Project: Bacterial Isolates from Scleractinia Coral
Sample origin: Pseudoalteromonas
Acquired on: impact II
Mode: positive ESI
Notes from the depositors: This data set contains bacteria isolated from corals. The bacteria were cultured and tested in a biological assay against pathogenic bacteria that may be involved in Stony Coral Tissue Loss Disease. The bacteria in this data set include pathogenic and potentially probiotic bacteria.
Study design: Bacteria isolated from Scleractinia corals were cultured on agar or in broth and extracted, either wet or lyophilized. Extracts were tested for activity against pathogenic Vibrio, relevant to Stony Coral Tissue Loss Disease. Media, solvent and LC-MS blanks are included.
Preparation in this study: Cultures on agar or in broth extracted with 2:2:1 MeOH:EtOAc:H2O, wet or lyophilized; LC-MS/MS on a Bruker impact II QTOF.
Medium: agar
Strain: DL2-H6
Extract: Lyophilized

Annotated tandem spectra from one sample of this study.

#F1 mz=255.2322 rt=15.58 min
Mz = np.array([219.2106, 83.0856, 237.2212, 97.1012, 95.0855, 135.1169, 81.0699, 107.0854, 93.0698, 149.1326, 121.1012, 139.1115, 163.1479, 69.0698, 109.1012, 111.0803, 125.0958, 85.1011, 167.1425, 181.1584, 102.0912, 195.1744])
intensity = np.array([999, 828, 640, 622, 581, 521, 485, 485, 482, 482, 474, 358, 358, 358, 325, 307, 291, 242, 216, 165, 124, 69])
Ion formula C16H31O2+; adduct and structure open. Estimated probability 1.00.
Peaks:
m/z 69.0698 C5H9+
m/z 81.0699 C6H9+
m/z 83.0856 C6H11+
m/z 85.1011 C6H13+
m/z 93.0698 C7H9+
m/z 95.0855 C7H11+
m/z 97.1012 C7H13+
m/z 107.0854 C8H11+
m/z 109.1012 C8H13+
m/z 111.0803 C7H11O+
m/z 121.1012 C9H13+
m/z 125.0958 C8H13O+
m/z 135.1169 C10H15+
m/z 139.1115 C9H15O+
m/z 167.1425 C11H19O+ loss of C5H12O
m/z 181.1584 C12H21O+ loss of C4H10O
m/z 195.1744 C13H23O+ loss of C3H8O
m/z 219.2106 C16H27+ loss of 2 H2O
m/z 237.2212 C16H29O+ loss of H2O

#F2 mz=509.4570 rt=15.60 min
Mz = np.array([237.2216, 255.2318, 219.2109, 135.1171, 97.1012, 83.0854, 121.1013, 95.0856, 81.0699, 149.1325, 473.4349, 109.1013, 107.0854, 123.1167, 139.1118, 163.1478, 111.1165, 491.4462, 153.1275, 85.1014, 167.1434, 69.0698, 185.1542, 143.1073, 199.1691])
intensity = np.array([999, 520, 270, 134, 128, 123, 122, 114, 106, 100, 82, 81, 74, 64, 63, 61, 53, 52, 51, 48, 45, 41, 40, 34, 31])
Ion formula C32H61O4+; adduct and structure open. Estimated probability 0.99.
Peaks:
m/z 69.0698 C5H9+
m/z 81.0699 C6H9+
m/z 83.0854 C6H11+
m/z 85.1014 C6H13+
m/z 95.0856 C7H11+
m/z 97.1012 C7H13+
m/z 107.0854 C8H11+
m/z 109.1013 C8H13+
m/z 111.1165 C8H15+
m/z 121.1013 C9H13+
m/z 123.1167 C9H15+
m/z 135.1171 C10H15+
m/z 139.1118 C9H15O+
m/z 149.1325 C11H17+
m/z 153.1275 C10H17O+
m/z 163.1478 C12H19+
m/z 167.1434 C11H19O+
m/z 185.1542 C11H21O2+
m/z 219.2109 C16H27+
m/z 237.2216 C16H29O+
m/z 255.2318 C16H31O2+
m/z 473.4349 C32H57O2+ loss of 2 H2O
m/z 491.4462 C32H59O3+ loss of H2O

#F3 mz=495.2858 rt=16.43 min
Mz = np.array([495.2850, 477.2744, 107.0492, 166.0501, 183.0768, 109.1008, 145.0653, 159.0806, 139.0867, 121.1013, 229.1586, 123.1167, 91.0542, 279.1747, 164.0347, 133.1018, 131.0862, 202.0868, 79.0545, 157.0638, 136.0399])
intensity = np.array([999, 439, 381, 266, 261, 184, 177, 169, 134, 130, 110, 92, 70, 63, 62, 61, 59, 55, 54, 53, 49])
Likely formula C29H38N2O5 ([M+H]+, ion C29H39N2O5+). Estimated probability 0.95.
Candidates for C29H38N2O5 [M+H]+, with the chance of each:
Ikarugamycin epoxide, CCC1C(C)CC2C3CC4C=CC(O)=C5C(=O)NC(CCCNC(=O)C=CCC4C3C3OC3C12)C5=O 15%
Xanthobaccin C, CCC1CC2CC3C4CC=CC(=O)NCCCC5NC(=O)C(=C5O)C(=O)C=CC4CC(=O)C3C2C1C 5%
something else 80%
Peaks:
m/z 79.0545 C6H7+
m/z 91.0542 C7H7+
m/z 107.0492 C7H7O+
m/z 109.1008 C8H13+
m/z 121.1013 C9H13+
m/z 123.1167 C9H15+
m/z 131.0862 C10H11+
m/z 133.1018 C10H13+
m/z 136.0399 C7H6NO2+
m/z 139.0867 C7H11N2O+
m/z 145.0653 C10H9O+
m/z 157.0638 C11H9O+
m/z 159.0806 C11H11O+
m/z 164.0347 C8H6NO3+
m/z 166.0501 C8H8NO3+
m/z 183.0768 C8H11N2O3+
m/z 202.0868 C12H12NO2+
m/z 229.1586 C16H21O+
m/z 279.1747 C20H23O+
m/z 477.2744 C29H37N2O4+ loss of H2O
m/z 495.2850 C29H39N2O5+ precursor

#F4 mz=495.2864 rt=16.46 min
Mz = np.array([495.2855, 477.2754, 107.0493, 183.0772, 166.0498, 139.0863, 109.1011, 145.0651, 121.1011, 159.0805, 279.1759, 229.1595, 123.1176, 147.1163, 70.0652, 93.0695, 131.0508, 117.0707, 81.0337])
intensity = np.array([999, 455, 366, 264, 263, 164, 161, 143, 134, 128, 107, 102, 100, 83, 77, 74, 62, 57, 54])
Likely formula C29H38N2O5 ([M+H]+, ion C29H39N2O5+). Estimated probability 0.96.
Candidates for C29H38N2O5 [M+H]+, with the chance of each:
Ikarugamycin epoxide, CCC1C(C)CC2C3CC4C=CC(O)=C5C(=O)NC(CCCNC(=O)C=CCC4C3C3OC3C12)C5=O 15%
Xanthobaccin C, CCC1CC2CC3C4CC=CC(=O)NCCCC5NC(=O)C(=C5O)C(=O)C=CC4CC(=O)C3C2C1C 5%
something else 80%
Peaks:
m/z 70.0652 C4H8N+
m/z 81.0337 C5H5O+
m/z 93.0695 C7H9+
m/z 107.0493 C7H7O+
m/z 109.1011 C8H13+
m/z 117.0707 C9H9+
m/z 121.1011 C9H13+
m/z 123.1176 C9H15+
m/z 139.0863 C7H11N2O+
m/z 145.0651 C10H9O+
m/z 147.1163 C11H15+
m/z 159.0805 C11H11O+
m/z 166.0498 C8H8NO3+
m/z 183.0772 C8H11N2O3+
m/z 229.1595 C16H21O+
m/z 477.2754 C29H37N2O4+ loss of H2O
m/z 495.2855 C29H39N2O5+ precursor

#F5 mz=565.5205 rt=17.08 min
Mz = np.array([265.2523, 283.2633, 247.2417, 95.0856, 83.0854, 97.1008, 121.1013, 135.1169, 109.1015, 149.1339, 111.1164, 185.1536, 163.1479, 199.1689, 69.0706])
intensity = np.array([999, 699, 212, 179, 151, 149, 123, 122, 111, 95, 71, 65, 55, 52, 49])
Ion formula C36H69O4+; adduct and structure open. Estimated probability 1.00.
Peaks:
m/z 69.0706 C5H9+
m/z 83.0854 C6H11+
m/z 95.0856 C7H11+
m/z 97.1008 C7H13+
m/z 109.1015 C8H13+
m/z 111.1164 C8H15+
m/z 121.1013 C9H13+
m/z 135.1169 C10H15+
m/z 163.1479 C12H19+
m/z 185.1536 C11H21O2+
m/z 199.1689 C12H23O2+
m/z 247.2417 C18H31+
m/z 265.2523 C18H33O+
m/z 283.2633 C18H35O2+

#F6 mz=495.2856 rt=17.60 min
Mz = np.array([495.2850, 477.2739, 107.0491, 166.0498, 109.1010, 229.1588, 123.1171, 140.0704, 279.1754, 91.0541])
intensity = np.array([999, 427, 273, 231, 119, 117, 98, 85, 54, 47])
Likely formula C29H38N2O5 ([M+H]+, ion C29H39N2O5+). Estimated probability 0.84.
Peaks:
m/z 91.0541 C7H7+
m/z 107.0491 C7H7O+
m/z 109.1010 C8H13+
m/z 123.1171 C9H15+
m/z 140.0704 C7H10NO2+
m/z 166.0498 C8H8NO3+
m/z 229.1588 C16H21O+
m/z 279.1754 C20H23O+
m/z 477.2739 C29H37N2O4+ loss of H2O
m/z 495.2850 C29H39N2O5+ precursor

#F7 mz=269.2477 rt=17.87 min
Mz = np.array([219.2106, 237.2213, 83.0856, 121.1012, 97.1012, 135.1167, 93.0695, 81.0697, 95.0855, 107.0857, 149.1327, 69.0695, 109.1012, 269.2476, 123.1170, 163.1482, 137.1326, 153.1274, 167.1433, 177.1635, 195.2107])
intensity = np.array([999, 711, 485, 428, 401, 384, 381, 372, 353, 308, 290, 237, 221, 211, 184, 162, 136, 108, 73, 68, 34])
Ion formula C17H33O2+; adduct and structure open. Likely class: Fatty Acyls. May be an in-source fragment. Estimated probability 1.00.
Peaks:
m/z 69.0695 C5H9+
m/z 81.0697 C6H9+
m/z 83.0856 C6H11+
m/z 93.0695 C7H9+
m/z 95.0855 C7H11+
m/z 97.1012 C7H13+
m/z 107.0857 C8H11+
m/z 109.1012 C8H13+
m/z 121.1012 C9H13+
m/z 123.1170 C9H15+
m/z 135.1167 C10H15+
m/z 137.1326 C10H17+
m/z 153.1274 C10H17O+
m/z 167.1433 C11H19O+
m/z 219.2106 C16H27+ loss of CH6O2
m/z 237.2213 C16H29O+ loss of CH4O
m/z 269.2476 C17H33O2+ precursor

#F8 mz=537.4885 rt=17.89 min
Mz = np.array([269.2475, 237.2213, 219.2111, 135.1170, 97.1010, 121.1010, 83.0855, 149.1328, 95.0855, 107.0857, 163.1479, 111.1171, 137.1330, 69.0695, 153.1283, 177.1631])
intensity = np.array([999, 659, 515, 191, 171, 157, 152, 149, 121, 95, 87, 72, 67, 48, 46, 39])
Ion formula C34H65O4+; adduct and structure open. Likely class: Fatty Acyls. Estimated probability 0.99.
Peaks:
m/z 69.0695 C5H9+
m/z 83.0855 C6H11+
m/z 95.0855 C7H11+
m/z 97.1010 C7H13+
m/z 107.0857 C8H11+
m/z 111.1171 C8H15+
m/z 121.1010 C9H13+
m/z 135.1170 C10H15+
m/z 137.1330 C10H17+
m/z 149.1328 C11H17+
m/z 153.1283 C10H17O+
m/z 163.1479 C12H19+
m/z 219.2111 C16H27+
m/z 237.2213 C16H29O+
m/z 269.2475 C17H33O2+

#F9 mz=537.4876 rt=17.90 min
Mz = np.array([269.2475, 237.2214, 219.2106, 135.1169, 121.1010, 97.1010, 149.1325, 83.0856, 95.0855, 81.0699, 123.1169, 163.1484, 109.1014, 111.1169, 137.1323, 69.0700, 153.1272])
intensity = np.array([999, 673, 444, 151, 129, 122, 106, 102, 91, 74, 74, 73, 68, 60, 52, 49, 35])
Ion formula C34H65O4+; adduct and structure open. Likely class: Fatty Acyls. Estimated probability 0.99.
Peaks:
m/z 69.0700 C5H9+
m/z 81.0699 C6H9+
m/z 83.0856 C6H11+
m/z 95.0855 C7H11+
m/z 97.1010 C7H13+
m/z 109.1014 C8H13+
m/z 111.1169 C8H15+
m/z 121.1010 C9H13+
m/z 123.1169 C9H15+
m/z 135.1169 C10H15+
m/z 137.1323 C10H17+
m/z 149.1325 C11H17+
m/z 163.1484 C12H19+
m/z 219.2106 C16H27+
m/z 237.2214 C16H29O+
m/z 269.2475 C17H33O2+

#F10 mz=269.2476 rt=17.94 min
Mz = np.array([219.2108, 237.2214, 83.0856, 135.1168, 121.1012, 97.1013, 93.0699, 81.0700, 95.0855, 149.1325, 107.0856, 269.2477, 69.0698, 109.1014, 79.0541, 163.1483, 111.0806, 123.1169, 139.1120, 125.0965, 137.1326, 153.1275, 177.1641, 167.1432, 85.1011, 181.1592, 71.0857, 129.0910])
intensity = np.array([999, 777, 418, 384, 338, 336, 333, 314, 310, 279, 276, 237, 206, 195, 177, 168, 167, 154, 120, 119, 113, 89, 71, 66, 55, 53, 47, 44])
Ion formula C17H33O2+; adduct and structure open. Likely class: Fatty Acyls. May be an in-source fragment. Estimated probability 1.00.
Peaks:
m/z 69.0698 C5H9+
m/z 71.0857 C5H11+
m/z 79.0541 C6H7+
m/z 81.0700 C6H9+
m/z 83.0856 C6H11+
m/z 85.1011 C6H13+
m/z 93.0699 C7H9+
m/z 95.0855 C7H11+
m/z 97.1013 C7H13+
m/z 107.0856 C8H11+
m/z 109.1014 C8H13+
m/z 111.0806 C7H11O+
m/z 121.1012 C9H13+
m/z 123.1169 C9H15+
m/z 125.0965 C8H13O+
m/z 129.0910 C7H13O2+
m/z 135.1168 C10H15+
m/z 137.1326 C10H17+
m/z 139.1120 C9H15O+
m/z 153.1275 C10H17O+
m/z 167.1432 C11H19O+
m/z 181.1592 C12H21O+ loss of C5H12O
m/z 219.2108 C16H27+ loss of CH6O2
m/z 237.2214 C16H29O+ loss of CH4O
m/z 269.2477 C17H33O2+ precursor

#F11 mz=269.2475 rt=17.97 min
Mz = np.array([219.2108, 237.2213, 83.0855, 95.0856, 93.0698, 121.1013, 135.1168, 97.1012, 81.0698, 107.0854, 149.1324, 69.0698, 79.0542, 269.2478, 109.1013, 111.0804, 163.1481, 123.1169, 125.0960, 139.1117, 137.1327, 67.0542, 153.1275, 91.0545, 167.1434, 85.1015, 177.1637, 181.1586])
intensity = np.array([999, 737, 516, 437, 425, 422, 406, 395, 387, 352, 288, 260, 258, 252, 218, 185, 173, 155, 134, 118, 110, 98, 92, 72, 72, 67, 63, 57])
Ion formula C17H33O2+; adduct and structure open. Likely class: Fatty Acyls. May be an in-source fragment. Estimated probability 1.00.
Peaks:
m/z 67.0542 C5H7+
m/z 69.0698 C5H9+
m/z 79.0542 C6H7+
m/z 81.0698 C6H9+
m/z 83.0855 C6H11+
m/z 85.1015 C6H13+
m/z 91.0545 C7H7+
m/z 93.0698 C7H9+
m/z 95.0856 C7H11+
m/z 97.1012 C7H13+
m/z 107.0854 C8H11+
m/z 109.1013 C8H13+
m/z 111.0804 C7H11O+
m/z 121.1013 C9H13+
m/z 123.1169 C9H15+
m/z 125.0960 C8H13O+
m/z 135.1168 C10H15+
m/z 137.1327 C10H17+
m/z 139.1117 C9H15O+
m/z 153.1275 C10H17O+
m/z 167.1434 C11H19O+
m/z 181.1586 C12H21O+ loss of C5H12O
m/z 219.2108 C16H27+ loss of CH6O2
m/z 237.2213 C16H29O+ loss of CH4O
m/z 269.2478 C17H33O2+ precursor

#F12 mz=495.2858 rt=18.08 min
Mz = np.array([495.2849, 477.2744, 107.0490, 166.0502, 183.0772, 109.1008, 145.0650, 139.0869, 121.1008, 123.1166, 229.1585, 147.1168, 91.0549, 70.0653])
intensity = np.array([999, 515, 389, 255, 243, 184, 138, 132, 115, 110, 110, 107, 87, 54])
Likely formula C29H38N2O5 ([M+H]+, ion C29H39N2O5+). Estimated probability 0.96.
Candidates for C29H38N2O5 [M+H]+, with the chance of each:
Ikarugamycin epoxide, CCC1C(C)CC2C3CC4C=CC(O)=C5C(=O)NC(CCCNC(=O)C=CCC4C3C3OC3C12)C5=O 15%
Xanthobaccin C, CCC1CC2CC3C4CC=CC(=O)NCCCC5NC(=O)C(=C5O)C(=O)C=CC4CC(=O)C3C2C1C 5%
something else 80%
Peaks:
m/z 70.0653 C4H8N+
m/z 91.0549 C7H7+
m/z 107.0490 C7H7O+
m/z 109.1008 C8H13+
m/z 121.1008 C9H13+
m/z 123.1166 C9H15+
m/z 139.0869 C7H11N2O+
m/z 145.0650 C10H9O+
m/z 147.1168 C11H15+
m/z 166.0502 C8H8NO3+
m/z 183.0772 C8H11N2O3+
m/z 229.1585 C16H21O+
m/z 477.2744 C29H37N2O4+ loss of H2O
m/z 495.2849 C29H39N2O5+ precursor

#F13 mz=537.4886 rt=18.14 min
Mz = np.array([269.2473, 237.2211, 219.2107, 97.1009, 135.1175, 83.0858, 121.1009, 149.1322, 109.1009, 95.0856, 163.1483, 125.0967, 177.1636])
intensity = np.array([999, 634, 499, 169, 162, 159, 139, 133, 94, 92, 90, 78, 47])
Ion formula C34H65O4+; adduct and structure open. Likely class: Fatty Acyls. Estimated probability 0.99.
Peaks:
m/z 83.0858 C6H11+
m/z 95.0856 C7H11+
m/z 97.1009 C7H13+
m/z 109.1009 C8H13+
m/z 121.1009 C9H13+
m/z 125.0967 C8H13O+
m/z 135.1175 C10H15+
m/z 149.1322 C11H17+
m/z 163.1483 C12H19+
m/z 177.1636 C13H21+
m/z 219.2107 C16H27+
m/z 237.2211 C16H29O+
m/z 269.2473 C17H33O2+

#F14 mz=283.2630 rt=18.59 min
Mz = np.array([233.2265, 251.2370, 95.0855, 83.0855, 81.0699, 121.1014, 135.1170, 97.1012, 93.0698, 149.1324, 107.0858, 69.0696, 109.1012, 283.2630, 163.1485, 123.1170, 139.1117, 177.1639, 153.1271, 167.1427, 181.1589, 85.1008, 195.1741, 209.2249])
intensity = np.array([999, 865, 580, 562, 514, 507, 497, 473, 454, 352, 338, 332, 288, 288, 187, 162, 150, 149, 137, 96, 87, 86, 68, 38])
Ion formula C18H35O2+; adduct and structure open. Likely class: Fatty Acyls. Estimated probability 1.00.
Peaks:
m/z 69.0696 C5H9+
m/z 81.0699 C6H9+
m/z 83.0855 C6H11+
m/z 85.1008 C6H13+
m/z 93.0698 C7H9+
m/z 95.0855 C7H11+
m/z 97.1012 C7H13+
m/z 107.0858 C8H11+
m/z 109.1012 C8H13+
m/z 121.1014 C9H13+
m/z 123.1170 C9H15+
m/z 135.1170 C10H15+
m/z 139.1117 C9H15O+
m/z 149.1324 C11H17+
m/z 153.1271 C10H17O+
m/z 167.1427 C11H19O+
m/z 181.1589 C12H21O+
m/z 195.1741 C13H23O+ loss of C5H12O
m/z 233.2265 C17H29+ loss of CH6O2
m/z 251.2370 C17H31O+ loss of CH4O
m/z 283.2630 C18H35O2+ precursor

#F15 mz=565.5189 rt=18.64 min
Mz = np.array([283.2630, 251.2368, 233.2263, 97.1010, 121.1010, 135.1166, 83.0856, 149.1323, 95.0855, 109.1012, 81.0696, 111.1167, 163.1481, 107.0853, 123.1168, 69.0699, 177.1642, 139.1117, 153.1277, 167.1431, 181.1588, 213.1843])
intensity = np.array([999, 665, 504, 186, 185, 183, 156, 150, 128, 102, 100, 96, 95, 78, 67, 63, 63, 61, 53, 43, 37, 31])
Ion formula C36H69O4+; adduct and structure open. Likely class: Fatty Acyls. Estimated probability 1.00.
Peaks:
m/z 69.0699 C5H9+
m/z 81.0696 C6H9+
m/z 83.0856 C6H11+
m/z 95.0855 C7H11+
m/z 97.1010 C7H13+
m/z 107.0853 C8H11+
m/z 109.1012 C8H13+
m/z 111.1167 C8H15+
m/z 121.1010 C9H13+
m/z 123.1168 C9H15+
m/z 135.1166 C10H15+
m/z 139.1117 C9H15O+
m/z 149.1323 C11H17+
m/z 153.1277 C10H17O+
m/z 163.1481 C12H19+
m/z 167.1431 C11H19O+
m/z 177.1642 C13H21+
m/z 233.2263 C17H29+
m/z 251.2368 C17H31O+
m/z 283.2630 C18H35O2+

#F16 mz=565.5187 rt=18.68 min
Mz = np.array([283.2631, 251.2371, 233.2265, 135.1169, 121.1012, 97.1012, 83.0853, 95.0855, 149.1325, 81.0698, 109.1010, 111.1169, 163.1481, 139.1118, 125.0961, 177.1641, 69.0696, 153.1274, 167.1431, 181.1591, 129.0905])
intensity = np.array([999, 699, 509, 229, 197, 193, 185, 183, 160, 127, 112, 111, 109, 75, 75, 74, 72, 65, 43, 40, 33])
Ion formula C36H69O4+; adduct and structure open. Likely class: Fatty Acyls. Estimated probability 1.00.
Peaks:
m/z 69.0696 C5H9+
m/z 81.0698 C6H9+
m/z 83.0853 C6H11+
m/z 95.0855 C7H11+
m/z 97.1012 C7H13+
m/z 109.1010 C8H13+
m/z 111.1169 C8H15+
m/z 121.1012 C9H13+
m/z 125.0961 C8H13O+
m/z 135.1169 C10H15+
m/z 139.1118 C9H15O+
m/z 149.1325 C11H17+
m/z 153.1274 C10H17O+
m/z 163.1481 C12H19+
m/z 167.1431 C11H19O+
m/z 177.1641 C13H21+
m/z 181.1591 C12H21O+
m/z 233.2265 C17H29+
m/z 251.2371 C17H31O+
m/z 283.2631 C18H35O2+

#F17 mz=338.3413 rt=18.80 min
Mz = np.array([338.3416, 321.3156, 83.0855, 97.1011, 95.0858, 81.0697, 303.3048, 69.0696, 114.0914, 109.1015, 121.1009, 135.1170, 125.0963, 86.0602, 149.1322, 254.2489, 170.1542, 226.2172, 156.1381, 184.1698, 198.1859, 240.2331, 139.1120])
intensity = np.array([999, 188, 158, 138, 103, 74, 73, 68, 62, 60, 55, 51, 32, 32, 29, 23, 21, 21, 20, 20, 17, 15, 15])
Tentative: FA 22:1 amide (C22H43NO, [M+H]+). Belongs to fatty acid amide.
Peaks:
m/z 69.0696 C5H9+
m/z 81.0697 C6H9+
m/z 83.0855 C6H11+
m/z 95.0858 C7H11+
m/z 97.1011 C7H13+
m/z 109.1015 C8H13+
m/z 114.0914 C6H12NO+
m/z 121.1009 C9H13+
m/z 135.1170 C10H15+
m/z 149.1322 C11H17+
m/z 303.3048 C22H39+ loss of H2O + NH3
m/z 321.3156 C22H41O+ loss of NH3
m/z 338.3416 C22H44NO+ precursor

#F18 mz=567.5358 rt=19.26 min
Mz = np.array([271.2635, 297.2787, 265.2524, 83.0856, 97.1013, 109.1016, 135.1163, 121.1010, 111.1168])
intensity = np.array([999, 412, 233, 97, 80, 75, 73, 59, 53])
Ion formula C36H71O4+; adduct and structure open. Likely class: Fatty Acyls. Estimated probability 0.97.
Peaks:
m/z 83.0856 C6H11+
m/z 97.1013 C7H13+
m/z 109.1016 C8H13+
m/z 111.1168 C8H15+
m/z 121.1010 C9H13+
m/z 135.1163 C10H15+
m/z 265.2524 C18H33O+
m/z 271.2635 C17H35O2+
m/z 297.2787 C19H37O2+

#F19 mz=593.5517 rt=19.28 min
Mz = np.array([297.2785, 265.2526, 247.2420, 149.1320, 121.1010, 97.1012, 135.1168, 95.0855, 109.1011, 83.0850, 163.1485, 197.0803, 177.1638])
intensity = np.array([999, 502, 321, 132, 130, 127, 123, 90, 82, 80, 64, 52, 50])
Ion formula C38H73O4+; adduct and structure open. Likely class: Fatty Acyls. Estimated probability 0.98.
Peaks:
m/z 83.0850 C6H11+
m/z 95.0855 C7H11+
m/z 97.1012 C7H13+
m/z 109.1011 C8H13+
m/z 121.1010 C9H13+
m/z 135.1168 C10H15+
m/z 149.1320 C11H17+
m/z 163.1485 C12H19+
m/z 177.1638 C13H21+
m/z 247.2420 C18H31+
m/z 265.2526 C18H33O+
m/z 297.2785 C19H37O2+

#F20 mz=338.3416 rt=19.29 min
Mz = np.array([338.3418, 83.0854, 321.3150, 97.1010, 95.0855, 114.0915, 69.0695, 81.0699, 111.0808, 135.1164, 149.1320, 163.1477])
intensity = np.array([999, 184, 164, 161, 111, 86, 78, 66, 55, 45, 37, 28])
Level 3: C22H43NO | [M+H]+ | FA 22:1 amide or isomer. Compound class: fatty acid amide.
Peaks:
m/z 69.0695 C5H9+
m/z 81.0699 C6H9+
m/z 83.0854 C6H11+
m/z 95.0855 C7H11+
m/z 97.1010 C7H13+
m/z 114.0915 C6H12NO+
m/z 135.1164 C10H15+
m/z 149.1320 C11H17+
m/z 321.3150 C22H41O+ loss of NH3
m/z 338.3418 C22H44NO+ precursor

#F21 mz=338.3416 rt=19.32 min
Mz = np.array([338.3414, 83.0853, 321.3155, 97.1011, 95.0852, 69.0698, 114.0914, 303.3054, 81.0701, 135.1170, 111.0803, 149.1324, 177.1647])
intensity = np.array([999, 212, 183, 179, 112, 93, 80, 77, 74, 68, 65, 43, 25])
Level 3: C22H43NO | [M+H]+ | FA 22:1 amide or isomer. Compound class: fatty acid amide.
Peaks:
m/z 69.0698 C5H9+
m/z 81.0701 C6H9+
m/z 83.0853 C6H11+
m/z 95.0852 C7H11+
m/z 97.1011 C7H13+
m/z 114.0914 C6H12NO+
m/z 135.1170 C10H15+
m/z 149.1324 C11H17+
m/z 303.3054 C22H39+ loss of H2O + NH3
m/z 321.3155 C22H41O+ loss of NH3
m/z 338.3414 C22H44NO+ precursor

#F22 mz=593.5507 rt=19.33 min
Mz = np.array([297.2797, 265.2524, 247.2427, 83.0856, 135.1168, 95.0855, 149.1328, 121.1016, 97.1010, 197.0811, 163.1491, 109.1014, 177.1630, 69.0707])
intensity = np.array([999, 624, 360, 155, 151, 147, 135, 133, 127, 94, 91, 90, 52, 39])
Ion formula C38H73O4+; adduct and structure open. Likely class: Fatty Acyls. Estimated probability 0.98.
Peaks:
m/z 83.0856 C6H11+
m/z 95.0855 C7H11+
m/z 97.1010 C7H13+
m/z 109.1014 C8H13+
m/z 121.1016 C9H13+
m/z 135.1168 C10H15+
m/z 149.1328 C11H17+
m/z 177.1630 C13H21+
m/z 247.2427 C18H31+
m/z 265.2524 C18H33O+
m/z 297.2797 C19H37O2+
